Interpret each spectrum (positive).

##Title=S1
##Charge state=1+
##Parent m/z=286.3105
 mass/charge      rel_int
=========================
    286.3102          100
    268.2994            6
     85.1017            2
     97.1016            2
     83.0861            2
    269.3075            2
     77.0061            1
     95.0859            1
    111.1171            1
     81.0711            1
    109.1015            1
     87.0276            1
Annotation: Ion C18H40NO+, likely [M+H]+ of C18H39NO; structure open. (p = 0.91). RT 341 s.
Assigned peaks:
- 286.3102 C18H40NO+ precursor
- 268.2994 C18H38N+ loss of H2O
- 111.1171 C8H15+ loss of C10H25NO
- 109.1015 C8H13+ loss of C10H27NO
- 97.1016 C7H13+ loss of C11H27NO
- 95.0859 C7H11+ loss of C11H29NO
- 85.1017 C6H13+
- 83.0861 C6H11+

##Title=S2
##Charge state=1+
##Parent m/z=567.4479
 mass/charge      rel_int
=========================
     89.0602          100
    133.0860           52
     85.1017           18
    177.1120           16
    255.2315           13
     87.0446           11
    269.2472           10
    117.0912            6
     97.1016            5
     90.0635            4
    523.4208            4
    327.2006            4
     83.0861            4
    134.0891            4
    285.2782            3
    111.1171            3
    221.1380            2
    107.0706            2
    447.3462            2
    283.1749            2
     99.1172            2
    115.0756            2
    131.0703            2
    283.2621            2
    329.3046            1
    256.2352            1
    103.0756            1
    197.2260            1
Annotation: Ion C30H63O9+, likely [M+H]+ of C30H62O9; structure open. Likely class: Organooxygen compounds. (p = 0.97). RT 345 s.
Assigned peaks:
- 523.4208 C28H59O8+ loss of C2H4O
- 327.2006 C14H31O8+
- 269.2472 C17H33O2+
- 255.2315 C16H31O2+
- 117.0912 C6H13O2+
- 97.1016 C7H13+
- 89.0602 C4H9O2+
- 87.0446 C4H7O2+
- 85.1017 C6H13+
Candidates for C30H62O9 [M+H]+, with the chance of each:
- CCCCCCCCCCCCCCOCCOCCOCCOCCOCCOCCOCCOCCO: 50%
- not listed: 50%

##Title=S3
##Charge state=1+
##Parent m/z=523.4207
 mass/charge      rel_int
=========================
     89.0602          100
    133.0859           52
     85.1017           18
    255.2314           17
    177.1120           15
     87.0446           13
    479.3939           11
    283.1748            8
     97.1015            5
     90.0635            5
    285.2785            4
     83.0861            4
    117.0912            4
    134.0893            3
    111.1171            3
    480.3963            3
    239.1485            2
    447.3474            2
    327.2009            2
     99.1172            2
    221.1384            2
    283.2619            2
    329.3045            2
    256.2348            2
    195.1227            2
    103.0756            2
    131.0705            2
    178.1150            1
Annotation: Ion C28H59O8+, likely [M+H]+ of C28H58O8; structure open. Likely class: Organooxygen compounds. (p = 0.97). RT 347 s.
Assigned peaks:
- 479.3939 C26H55O7+ loss of C2H4O
- 285.2785 C18H37O2+
- 283.1748 C12H27O7+
- 255.2314 C16H31O2+
- 97.1015 C7H13+
- 87.0446 C4H7O2+
- 85.1017 C6H13+
Candidates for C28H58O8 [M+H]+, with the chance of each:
- CCCCCCCCCCCCCCOCCOCCOCCOCCOCCOCCOCCO: 47%
- not listed: 53%

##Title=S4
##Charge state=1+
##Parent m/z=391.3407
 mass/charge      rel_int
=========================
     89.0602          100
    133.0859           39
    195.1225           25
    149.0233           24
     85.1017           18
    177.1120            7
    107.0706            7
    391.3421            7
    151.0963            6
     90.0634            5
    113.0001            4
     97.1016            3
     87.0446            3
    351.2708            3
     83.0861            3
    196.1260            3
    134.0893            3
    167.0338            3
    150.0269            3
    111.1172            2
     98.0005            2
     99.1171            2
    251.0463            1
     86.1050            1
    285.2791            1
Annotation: Composition C22H47O5+; not identified further. Likely class: Organooxygen compounds. (p = 1.00). RT 348 s.
Assigned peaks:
- 391.3421 C22H47O5+ precursor
- 195.1225 C8H19O5+ loss of C14H28
- 151.0963 C6H15O4+
- 107.0706 C4H11O3+
- 85.1017 C6H13+

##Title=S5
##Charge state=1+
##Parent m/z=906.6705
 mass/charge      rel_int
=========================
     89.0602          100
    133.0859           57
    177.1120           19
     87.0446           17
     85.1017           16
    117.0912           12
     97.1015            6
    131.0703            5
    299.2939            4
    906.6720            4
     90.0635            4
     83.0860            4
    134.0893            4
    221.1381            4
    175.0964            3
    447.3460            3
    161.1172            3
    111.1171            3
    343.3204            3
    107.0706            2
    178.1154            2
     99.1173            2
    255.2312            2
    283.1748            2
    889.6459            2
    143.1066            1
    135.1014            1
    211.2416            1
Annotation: Ion C45H96NO16+, likely [M+NH4]+ of C45H92O16; structure open. (p = 0.93). RT 348 s.
Assigned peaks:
- 906.6720 C45H96NO16+ precursor
- 299.2939 C19H39O2+
- 131.0703 C6H11O3+
- 117.0912 C6H13O2+
- 97.1015 C7H13+
- 89.0602 C4H9O2+
- 87.0446 C4H7O2+
- 85.1017 C6H13+
Candidates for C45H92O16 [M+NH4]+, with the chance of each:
- CCCCCCCCCCCCCCCOCCOCCOCCOCCOCCOCCOCCOCCOCCOCCOCCOCCOCCOCCOCCO: 22%
- not listed: 78%

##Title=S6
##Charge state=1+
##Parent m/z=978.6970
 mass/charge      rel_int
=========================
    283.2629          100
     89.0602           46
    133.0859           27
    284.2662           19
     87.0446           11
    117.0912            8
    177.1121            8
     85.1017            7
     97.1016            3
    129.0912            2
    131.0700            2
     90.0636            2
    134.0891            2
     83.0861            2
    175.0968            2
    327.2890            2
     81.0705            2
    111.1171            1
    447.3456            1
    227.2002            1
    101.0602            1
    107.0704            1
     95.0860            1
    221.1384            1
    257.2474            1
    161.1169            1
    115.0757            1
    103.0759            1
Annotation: Ion C48H100NO18+, likely [M+NH4]+ of C48H96O18; structure open. (p = 0.91). RT 349 s.
Assigned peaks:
- 283.2629 C18H35O2+
- 117.0912 C6H13O2+
- 89.0602 C4H9O2+
- 87.0446 C4H7O2+
- 85.1017 C6H13+
Candidates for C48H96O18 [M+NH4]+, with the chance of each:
- CCCCCCCCCCCCCCCC(=O)OCCOCCOCCOCCOCCOCCOCCOCCOCCOCCOCCOCCOCCOCCOCCOCCO (in silico): 22%
- not listed: 78%

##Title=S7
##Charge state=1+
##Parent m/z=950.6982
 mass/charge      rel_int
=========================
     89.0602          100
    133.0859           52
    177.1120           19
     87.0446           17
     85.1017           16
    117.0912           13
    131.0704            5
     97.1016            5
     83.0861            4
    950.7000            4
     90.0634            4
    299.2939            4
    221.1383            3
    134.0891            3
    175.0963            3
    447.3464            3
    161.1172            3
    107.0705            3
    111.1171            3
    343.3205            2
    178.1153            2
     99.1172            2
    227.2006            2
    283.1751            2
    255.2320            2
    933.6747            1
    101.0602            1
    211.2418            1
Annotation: Ion C47H100NO17+, likely [M+NH4]+ of C47H96O17; structure open. Likely class: Organooxygen compounds. (p = 0.96). RT 350 s.
Assigned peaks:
- 950.7000 C47H100NO17+ precursor
- 131.0704 C6H11O3+
- 117.0912 C6H13O2+
- 97.1016 C7H13+
- 89.0602 C4H9O2+
- 87.0446 C4H7O2+
- 85.1017 C6H13+
- 83.0861 C6H11+
Candidates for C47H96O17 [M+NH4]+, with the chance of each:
- CCCCCCCCCCCCCCCOCCOCCOCCOCCOCCOCCOCCOCCOCCOCCOCCOCCOCCOCCOCCOCCO: 29%
- not listed: 71%

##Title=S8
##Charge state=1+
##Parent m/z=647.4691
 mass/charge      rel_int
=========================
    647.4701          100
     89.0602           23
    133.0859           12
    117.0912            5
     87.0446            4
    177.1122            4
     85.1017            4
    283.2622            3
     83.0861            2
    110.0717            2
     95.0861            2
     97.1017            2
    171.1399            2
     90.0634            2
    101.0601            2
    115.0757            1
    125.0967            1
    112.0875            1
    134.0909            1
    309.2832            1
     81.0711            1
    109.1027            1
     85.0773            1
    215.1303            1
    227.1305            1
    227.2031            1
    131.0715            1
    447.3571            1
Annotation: Ion C33H68NaO10+, likely [M+Na]+ of C33H68O10; structure open. Likely class: Organooxygen compounds. Another ion of the same compound would help confirm this. (p = 0.92). RT 354 s.
Assigned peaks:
- 647.4701 C33H68NaO10+ precursor
- 283.2622 C18H35O2+
- 125.0967 C8H13O+
- 117.0912 C6H13O2+
- 115.0757 C6H11O2+
- 101.0601 C5H9O2+
- 97.1017 C7H13+
- 95.0861 C7H11+
- 89.0602 C4H9O2+
- 87.0446 C4H7O2+
- 85.1017 C6H13+
- 83.0861 C6H11+

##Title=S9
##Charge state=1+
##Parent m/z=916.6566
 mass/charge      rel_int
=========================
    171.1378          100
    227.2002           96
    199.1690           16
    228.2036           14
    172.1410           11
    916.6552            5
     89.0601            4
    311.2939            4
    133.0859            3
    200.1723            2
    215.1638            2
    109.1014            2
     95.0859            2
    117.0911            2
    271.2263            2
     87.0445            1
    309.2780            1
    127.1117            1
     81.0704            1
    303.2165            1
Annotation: Ion C46H94NO16+, likely [M+NH4]+ of C46H90O16; structure open. (p = 0.96). RT 354 s.
Assigned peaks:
- 916.6552 C46H94NO16+ precursor
- 227.2002 C14H27O2+
- 199.1690 C12H23O2+
- 171.1378 C10H19O2+
- 89.0601 C4H9O2+
Candidates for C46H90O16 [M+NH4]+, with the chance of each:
- CCCCCCCCCCCC(=O)OCCOCCOCCOCCOCCOCCOCCOCCOCCOCCOCCOCCOCCOC(=O)CCCCCCC (in silico): 22%
- not listed: 78%

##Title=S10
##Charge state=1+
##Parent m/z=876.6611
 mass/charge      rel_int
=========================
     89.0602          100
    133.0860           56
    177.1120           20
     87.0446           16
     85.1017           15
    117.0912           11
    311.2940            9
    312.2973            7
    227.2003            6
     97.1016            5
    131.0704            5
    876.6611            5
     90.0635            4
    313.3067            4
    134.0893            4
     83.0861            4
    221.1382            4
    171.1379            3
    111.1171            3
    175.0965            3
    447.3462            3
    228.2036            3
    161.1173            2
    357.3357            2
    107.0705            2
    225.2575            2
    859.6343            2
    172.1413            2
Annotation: Ion C44H94NO15+, likely [M+NH4]+ of C44H90O15; structure open. Likely class: Organooxygen compounds. (p = 0.95). RT 356 s.
Assigned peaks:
- 876.6611 C44H94NO15+ precursor
- 311.2940 C20H39O2+
- 227.2003 C14H27O2+
- 131.0704 C6H11O3+
- 117.0912 C6H13O2+
- 97.1016 C7H13+
- 89.0602 C4H9O2+
- 87.0446 C4H7O2+
- 85.1017 C6H13+
Candidates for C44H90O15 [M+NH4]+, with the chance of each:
- CCCCCCCCCCCCCCCCOCCOCCOCCOCCOCCOCCOCCOCCOCCOCCOCCOCCOCCOCCO: 43%
- not listed: 57%

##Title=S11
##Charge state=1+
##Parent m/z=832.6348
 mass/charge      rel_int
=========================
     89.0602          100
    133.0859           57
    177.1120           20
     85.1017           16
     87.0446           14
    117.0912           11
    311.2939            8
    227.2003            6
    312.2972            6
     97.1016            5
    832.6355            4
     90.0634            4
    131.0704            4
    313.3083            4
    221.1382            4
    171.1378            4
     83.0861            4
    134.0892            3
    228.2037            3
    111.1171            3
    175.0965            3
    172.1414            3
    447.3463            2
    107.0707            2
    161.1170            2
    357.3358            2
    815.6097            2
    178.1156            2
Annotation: Ion C42H90NO14+, likely [M+NH4]+ of C42H86O14; structure open. Likely class: Organooxygen compounds. (p = 0.95). RT 356 s.
Assigned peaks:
- 832.6355 C42H90NO14+ precursor
- 311.2939 C20H39O2+
- 227.2003 C14H27O2+
- 131.0704 C6H11O3+
- 117.0912 C6H13O2+
- 97.1016 C7H13+
- 89.0602 C4H9O2+
- 87.0446 C4H7O2+
- 85.1017 C6H13+
Candidates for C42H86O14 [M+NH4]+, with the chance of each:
- CCCCCCCCCCCCCCCCOCCOCCOCCOCCOCCOCCOCCOCCOCCOCCOCCOCCOCCO: 30%
- not listed: 70%

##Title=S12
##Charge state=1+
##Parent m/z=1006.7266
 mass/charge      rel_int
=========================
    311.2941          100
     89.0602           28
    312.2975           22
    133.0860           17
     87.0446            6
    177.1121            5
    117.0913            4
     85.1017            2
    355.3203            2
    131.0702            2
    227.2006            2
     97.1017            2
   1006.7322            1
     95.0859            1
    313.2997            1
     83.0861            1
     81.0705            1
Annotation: Ion C50H104NO18+, likely [M+NH4]+ of C50H100O18; structure open. (p = 0.93). RT 360 s.
Assigned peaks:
- 1006.7322 C50H104NO18+ precursor
- 311.2941 C20H39O2+
- 89.0602 C4H9O2+
- 87.0446 C4H7O2+
Candidates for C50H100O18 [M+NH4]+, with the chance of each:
- CCCCCCCCCCCCCCCCCC(=O)OCCOCCOCCOCCOCCOCCOCCOCCOCCOCCOCCOCCOCCOCCOCCOCCO (in silico): 21%
- not listed: 79%

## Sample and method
Organism or sample type: Homo sapiens
MS platform: Q Exactive
Preparation in this study: Swabs with prewashed 50% ethanol, data dependent MS/MS on a Q Exactive.
Material: skin or object surface swab
Extract: 50% ethanol swab
Study: MS Group 4 Person 4.1 through 4.4
